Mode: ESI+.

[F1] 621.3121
215.1424|0.04 C15H19O+
223.0515|0.10
243.1745|0.02
271.2057|0.09 C19H27O+
279.1148|0.12
297.1254|0.02
335.1780|0.12
377.0920|0.02
397.0609|0.03 C17H19O7P2+
433.1555|0.06 C19H31O7P2+ (loss of C14H20)
453.1243|0.16 C21H27O7P2+ (loss of C12H24)
509.1873|0.44 C25H35O7P2+ (loss of C8H16)
565.2509|0.29 C29H43O7P2+ (loss of C4H8)
621.3133|1.00 precursor
Result: Likely formula C33H50O7P2 ([M+H]+, ion C33H51O7P2+). Likely class: Benzene and substituted derivatives. Retention 280 s.
Structure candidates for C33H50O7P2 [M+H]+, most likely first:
CC(C)(C)c1ccc(OP2OCC3(CO2)COP(=O)(Oc2ccc(C(C)(C)C)cc2C(C)(C)C)OC3)c(C(C)(C)C)c1 0.30
CC(C)(C)c1ccc(OP2(=O)OCC3(CO2)COP(=O)(c2ccc(C(C)(C)C)cc2C(C)(C)C)OC3)c(C(C)(C)C)c1 (in silico) 0.04
something else 0.66

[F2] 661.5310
184.0727|0.68 C5H15NO4P+
643.5235|0.05
659.3931|0.02
661.5325|1.00 precursor
Result: sphingomyelin; SM 31:1;O2; C36H73N2O6P; [M+H]+. Retention 285 s.

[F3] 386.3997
60.0461|0.05
67.0556|0.07 C5H7+
79.0551|0.05 C6H7+
91.0536|0.05
93.0700|0.04 C7H9+
117.0701|0.03
118.0721|0.04
119.0858|0.07
120.0881|0.05
129.0679|0.04
338.3767|0.16 C23H48N+ (loss of CH4O2)
350.3767|0.08 C24H48N+ (loss of 2 H2O)
368.3895|0.59 C24H50NO+ (loss of H2O)
386.4000|1.00 precursor
Result: Tentative composition C24H52NO2+. Retention 304 s.

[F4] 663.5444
184.0728|0.44 C5H15NO4P+
607.3956|0.02
661.4028|0.01
663.5446|1.00 precursor
Result: Level 3: SM 31:0;O2 | C36H75N2O6P | [M+H]+. Sum composition; the individual chains are not resolved. Retention 305 s.

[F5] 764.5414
184.0726|0.12 C5H15NO4P+
185.0861|0.04
311.2578|0.71 C19H35O3+
313.2699|0.06 C19H37O3+
339.2906|1.00
575.5151|0.07 C34H72O4P+ (loss of C6H7NO6)
579.5408|0.14
623.5048|0.23
705.3953|0.04
711.4973|0.30 C40H72O8P+ (loss of 2 H2O + NH3)
728.7128|0.05
729.5115|0.20
747.5126|0.40 C40H76O10P+ (loss of NH3)
764.5328|0.92 precursor
Result: Composition C40H79NO10P+; not identified further. Likely class: Glycerophospholipids. Retention 305 s.

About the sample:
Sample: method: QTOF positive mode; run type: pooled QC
Project: Metabolomics Workbench ST000685 - GNPS - Lipidomics analysis for human liver cell lines
